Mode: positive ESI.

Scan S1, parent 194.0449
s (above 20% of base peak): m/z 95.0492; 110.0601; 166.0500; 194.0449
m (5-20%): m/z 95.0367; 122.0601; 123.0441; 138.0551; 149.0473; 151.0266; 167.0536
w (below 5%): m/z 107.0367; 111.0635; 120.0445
The ion is C9H8NO4+. Possibly formed in the source. Observed at 2.0 min.

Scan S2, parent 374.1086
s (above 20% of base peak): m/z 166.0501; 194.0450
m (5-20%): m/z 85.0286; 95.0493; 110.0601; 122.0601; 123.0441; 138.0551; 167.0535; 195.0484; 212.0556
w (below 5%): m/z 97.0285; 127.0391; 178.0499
Tentative: DIMBOA + O-Hex (C15H19NO10, [M+H]+), COc1ccc2c(c1)OC(OC1OC(CO)C(O)C(O)C1O)C(=O)N2O, or a close isomer. Belongs to Organic oxygen compounds / Organooxygen compounds. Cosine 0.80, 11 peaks. Observed at 2.1 min.

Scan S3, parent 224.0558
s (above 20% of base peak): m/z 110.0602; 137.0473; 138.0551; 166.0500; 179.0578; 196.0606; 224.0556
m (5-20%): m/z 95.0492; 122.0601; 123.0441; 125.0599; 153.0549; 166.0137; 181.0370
The ion is C10H10NO5+. Observed at 2.1 min.

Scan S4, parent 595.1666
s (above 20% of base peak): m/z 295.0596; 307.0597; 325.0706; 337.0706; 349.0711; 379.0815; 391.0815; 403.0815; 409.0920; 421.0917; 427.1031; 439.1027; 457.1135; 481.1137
Level 2: Vicenin 2 | C27H30O15 | [M+H]+ | O=c1cc(-c2ccc(O)cc2)oc2c(C3OC(CO)C(O)C(O)C3O)c(O)c(C3OC(CO)C(O)C(O)C3O)c(O)c12 Ambiguous: 5,7-dihydroxy-3-(4-hydroxyphenyl)-6,8-bis[3,4,5-trihydroxy-6-(hydroxymethyl)oxan-2-yl]chromen-4-one (O=c1c(-c2ccc(O)cc2)coc2c(C3OC(CO)C(O)C(O)C3O)c(O)c(C3OC(CO)C(O)C(O)C3O)c(O)c12) fits too. Belongs to Phenylpropanoids and polyketides > Flavonoids. Observed at 2.1 min.

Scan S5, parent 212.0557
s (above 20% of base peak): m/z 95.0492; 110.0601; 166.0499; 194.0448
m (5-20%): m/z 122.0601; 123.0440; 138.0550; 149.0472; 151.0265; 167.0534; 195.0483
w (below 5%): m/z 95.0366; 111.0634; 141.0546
The ion is C9H10NO5+. Likely class: Benzoxazines. Observed at 2.1 min.

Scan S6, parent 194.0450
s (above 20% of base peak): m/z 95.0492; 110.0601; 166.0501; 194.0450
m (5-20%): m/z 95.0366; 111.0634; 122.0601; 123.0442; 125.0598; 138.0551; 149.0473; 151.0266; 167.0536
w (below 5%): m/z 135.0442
The ion is C9H8NO4+. Observed at 2.2 min.
Structure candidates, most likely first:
DIMBOA, COc1ccc2c(c1)OC(O)C(=O)N2O as [M+H-H2O]+, p=30%
COc1ccc2c(c1)N(O)C(=O)C2=O as [M+H]+, p=5%
none of these, p=65%

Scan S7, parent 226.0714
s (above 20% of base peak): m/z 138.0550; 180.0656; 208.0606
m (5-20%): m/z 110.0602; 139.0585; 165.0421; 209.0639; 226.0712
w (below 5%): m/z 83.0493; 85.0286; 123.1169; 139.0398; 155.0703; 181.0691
Likely formula C10H11NO5 ([M+H]+, ion C10H12NO5+). Observed at 2.2 min.

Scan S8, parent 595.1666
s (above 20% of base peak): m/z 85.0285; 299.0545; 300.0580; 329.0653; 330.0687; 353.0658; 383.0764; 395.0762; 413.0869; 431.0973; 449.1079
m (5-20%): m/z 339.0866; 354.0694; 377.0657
The ion is C27H31O15+. Observed at 2.2 min.

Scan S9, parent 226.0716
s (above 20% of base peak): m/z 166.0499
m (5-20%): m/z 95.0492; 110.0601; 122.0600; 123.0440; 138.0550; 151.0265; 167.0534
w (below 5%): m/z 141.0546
Level 3: C10H11NO5 | [M+H]+ | HDMBOA or isomer | COc1ccc2c(c1)OC(O)C(=O)N2OC. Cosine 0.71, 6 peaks. Observed at 2.3 min.

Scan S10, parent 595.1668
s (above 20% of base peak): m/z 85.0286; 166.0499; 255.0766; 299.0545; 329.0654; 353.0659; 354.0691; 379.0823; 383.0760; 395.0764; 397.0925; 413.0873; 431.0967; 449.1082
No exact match. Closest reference: Neoeriocitrin, CC1OC(OC2C(Oc3cc(O)c4c(c3)OC(c3ccc(O)c(O)c3)CC4=O)OC(CO)C(O)C2O)C(O)C(O)C1O ([M+H-H2O]+ 579.1708), shifted by +15.9949 (+O). Ion formula C27H31O15+. Treat the relationship as a lead only. Observed at 2.3 min.

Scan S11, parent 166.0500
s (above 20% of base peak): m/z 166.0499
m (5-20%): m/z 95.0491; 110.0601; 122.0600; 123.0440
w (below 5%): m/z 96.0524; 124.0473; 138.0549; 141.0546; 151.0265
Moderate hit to Coixol, COc1ccc2[nH]c(=O)oc2c1; C8H7NO3 as [M+H]+. The formula is firmer than the structure. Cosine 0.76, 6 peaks. Possibly an in-source product of S9. Observed at 2.3 min.

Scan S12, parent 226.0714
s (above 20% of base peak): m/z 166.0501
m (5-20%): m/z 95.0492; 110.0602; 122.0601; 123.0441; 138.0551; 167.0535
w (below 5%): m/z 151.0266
The ion is C10H12NO5+. Observed at 2.4 min.

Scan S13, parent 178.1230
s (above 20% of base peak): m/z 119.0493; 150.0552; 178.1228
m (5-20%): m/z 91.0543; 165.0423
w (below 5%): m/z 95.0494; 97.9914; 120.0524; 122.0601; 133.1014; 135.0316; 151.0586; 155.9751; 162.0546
The ion is C11H16NO+. Observed at 2.5 min.

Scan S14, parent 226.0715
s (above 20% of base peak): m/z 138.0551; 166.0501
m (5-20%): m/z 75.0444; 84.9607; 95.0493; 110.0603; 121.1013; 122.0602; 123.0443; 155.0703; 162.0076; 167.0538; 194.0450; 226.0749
Likely formula C10H11NO5 ([M+H]+, ion C10H12NO5+). Observed at 2.6 min.

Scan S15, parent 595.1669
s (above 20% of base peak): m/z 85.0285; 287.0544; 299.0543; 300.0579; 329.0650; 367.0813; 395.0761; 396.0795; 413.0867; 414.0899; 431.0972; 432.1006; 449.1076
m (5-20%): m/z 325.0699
The ion is C27H31O15+. Observed at 2.7 min.

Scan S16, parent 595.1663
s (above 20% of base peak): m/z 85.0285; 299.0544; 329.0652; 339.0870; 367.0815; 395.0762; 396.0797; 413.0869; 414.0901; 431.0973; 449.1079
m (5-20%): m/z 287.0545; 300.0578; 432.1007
The ion is C27H31O15+. Observed at 2.8 min.

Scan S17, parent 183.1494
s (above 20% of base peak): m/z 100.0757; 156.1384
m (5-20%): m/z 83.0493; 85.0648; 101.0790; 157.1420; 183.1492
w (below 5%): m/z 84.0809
Likely formula C10H18N2O ([M+H]+, ion C10H19N2O+). Observed at 2.9 min.

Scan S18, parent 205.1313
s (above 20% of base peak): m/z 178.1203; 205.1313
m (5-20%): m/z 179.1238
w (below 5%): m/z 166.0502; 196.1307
The ion is C10H18N2NaO+. Observed at 2.9 min.

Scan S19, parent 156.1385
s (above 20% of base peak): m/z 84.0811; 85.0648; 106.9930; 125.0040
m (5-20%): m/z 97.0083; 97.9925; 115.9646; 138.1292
The ion is C9H18NO+. Possibly formed in the source. Observed at 2.9 min.

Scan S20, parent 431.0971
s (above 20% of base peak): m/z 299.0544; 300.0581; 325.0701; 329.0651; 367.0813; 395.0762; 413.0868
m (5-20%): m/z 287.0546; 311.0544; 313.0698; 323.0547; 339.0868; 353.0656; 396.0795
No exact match. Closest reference: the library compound, O=C1c2c(O)cc(O)cc2OC(c2ccc(O)c(OC3OC(CO)C(O)C(O)C3O)c2)C1O ([M+H-H2O]+ 449.1078), shifted by -18.0106 (-H2O). That gives C21H19O10+. The formula is firmer than the structure. Observed at 2.9 min.

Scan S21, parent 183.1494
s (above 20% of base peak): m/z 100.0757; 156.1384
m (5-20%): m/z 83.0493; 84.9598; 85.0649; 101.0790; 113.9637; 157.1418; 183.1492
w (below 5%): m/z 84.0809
Likely formula C10H18N2O ([M+H]+, ion C10H19N2O+). Observed at 2.9 min.

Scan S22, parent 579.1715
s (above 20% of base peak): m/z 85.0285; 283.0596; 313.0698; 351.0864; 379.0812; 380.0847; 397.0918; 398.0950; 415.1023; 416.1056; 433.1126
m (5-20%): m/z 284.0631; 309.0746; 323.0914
C27H30O14, [M+H]+: isovitexin 2''-O-rhamnoside or an isomer (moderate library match). CC1OC(OC2C(c3c(O)cc4oc(-c5ccc(O)cc5)cc(=O)c4c3O)OC(CO)C(O)C2O)C(O)C(O)C1O Ambiguous: Vitexin-2''-O-rhamnoside (CC1OC(OC2C(c3c(O)cc(O)c4c(=O)cc(-c5ccc(O)cc5)oc34)OC(CO)C(O)C2O)C(O)C(O)C1O) fits too. Observed at 2.9 min.

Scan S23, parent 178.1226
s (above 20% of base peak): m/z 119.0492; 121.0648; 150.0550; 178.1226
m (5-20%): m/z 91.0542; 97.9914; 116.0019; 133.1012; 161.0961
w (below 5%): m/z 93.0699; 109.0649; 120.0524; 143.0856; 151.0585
The ion is C11H16NO+. Observed at 3.0 min.

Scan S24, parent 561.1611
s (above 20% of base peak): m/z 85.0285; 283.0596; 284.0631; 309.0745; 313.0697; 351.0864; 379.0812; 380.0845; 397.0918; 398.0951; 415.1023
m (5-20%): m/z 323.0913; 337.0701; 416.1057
cassiaoccidentalin A, CC1OC(c2c(O)cc3oc(-c4ccc(O)cc4)cc(=O)c3c2O)C(OC2OC(C)C(O)C(O)C2O)C(=O)C1O or a close isomer (C27H28O13, [M+H]+). Likely class: Flavonoids. Observed at 3.1 min.
Structure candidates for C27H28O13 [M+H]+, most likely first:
cassiaoccidentalin A, CC1OC(c2c(O)cc3oc(-c4ccc(O)cc4)cc(=O)c3c2O)C(OC2OC(C)C(O)C(O)C2O)C(=O)C1O, p=17%
CC1OC(c2c(O)cc(O)c3c(=O)cc(-c4ccc(O)cc4)oc23)C(OC2OC(C)C(O)C(O)C2O)C(=O)C1O, p=4%
none of these, p=79%

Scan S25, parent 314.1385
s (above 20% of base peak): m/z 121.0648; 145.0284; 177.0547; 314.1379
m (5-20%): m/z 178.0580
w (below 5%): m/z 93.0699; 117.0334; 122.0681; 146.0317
feruloyltyramine, C18H19NO4, [M+H]+, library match (level 2). SMILES COc1cc(C=CC(=O)NCCc2ccc(O)cc2)ccc1O. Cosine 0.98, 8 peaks. Observed at 3.1 min.

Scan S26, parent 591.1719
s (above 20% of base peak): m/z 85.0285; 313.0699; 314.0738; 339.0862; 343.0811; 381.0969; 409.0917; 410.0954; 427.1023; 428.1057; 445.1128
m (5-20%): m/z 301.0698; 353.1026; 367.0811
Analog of Cassiaoccidentalin A (CC1OC(c2c(O)cc3oc(-c4ccc(O)cc4)cc(=O)c3c2O)C(OC2OC(C)C(O)C(O)C2O)C(=O)C1O); mass difference +30.0106, +CH2O. Formula C28H30O14, [M+H]+. The scaffold is a hypothesis. Observed at 3.1 min.

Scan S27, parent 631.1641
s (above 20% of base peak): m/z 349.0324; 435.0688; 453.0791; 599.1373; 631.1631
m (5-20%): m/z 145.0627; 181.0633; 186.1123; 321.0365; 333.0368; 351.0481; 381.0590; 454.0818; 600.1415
Likely formula C28H32O15 ([M+Na]+, ion C28H32NaO15+). Observed at 3.2 min.

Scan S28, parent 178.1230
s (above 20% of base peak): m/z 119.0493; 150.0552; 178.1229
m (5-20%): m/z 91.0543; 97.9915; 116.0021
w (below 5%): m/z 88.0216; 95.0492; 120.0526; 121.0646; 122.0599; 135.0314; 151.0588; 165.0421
The ion is C11H16NO+. Observed at 3.2 min.

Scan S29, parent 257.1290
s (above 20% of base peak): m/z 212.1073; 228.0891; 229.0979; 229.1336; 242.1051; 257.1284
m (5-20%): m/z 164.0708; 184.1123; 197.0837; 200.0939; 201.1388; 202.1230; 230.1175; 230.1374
The ion is C15H17N2O2+. Observed at 3.2 min.

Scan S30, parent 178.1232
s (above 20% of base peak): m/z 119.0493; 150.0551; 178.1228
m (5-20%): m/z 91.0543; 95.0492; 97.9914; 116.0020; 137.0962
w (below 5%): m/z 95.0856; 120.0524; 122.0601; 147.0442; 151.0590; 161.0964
The ion is C11H16NO+. Observed at 3.3 min.

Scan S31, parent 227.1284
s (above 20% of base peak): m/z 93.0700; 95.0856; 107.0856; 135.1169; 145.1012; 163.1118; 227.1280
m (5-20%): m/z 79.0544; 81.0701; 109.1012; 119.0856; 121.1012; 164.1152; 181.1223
The ion is C12H19O4+. Observed at 3.3 min.

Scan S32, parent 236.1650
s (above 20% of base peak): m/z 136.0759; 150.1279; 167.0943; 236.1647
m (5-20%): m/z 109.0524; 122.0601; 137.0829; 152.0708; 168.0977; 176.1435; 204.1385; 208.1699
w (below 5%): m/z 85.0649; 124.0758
The ion is C14H22NO2+. Observed at 3.4 min.

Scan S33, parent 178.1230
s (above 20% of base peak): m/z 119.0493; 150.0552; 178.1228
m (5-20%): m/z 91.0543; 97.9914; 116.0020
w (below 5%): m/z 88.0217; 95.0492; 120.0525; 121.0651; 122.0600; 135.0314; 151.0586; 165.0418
The ion is C11H16NO+. Observed at 3.4 min.

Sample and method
Species: Zea mays
Mass spectrometer: Q-Exactive
Preparation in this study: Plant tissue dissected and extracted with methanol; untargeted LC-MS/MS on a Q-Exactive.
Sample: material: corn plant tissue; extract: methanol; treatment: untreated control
Dataset: Corn-Bacillus Interaction V
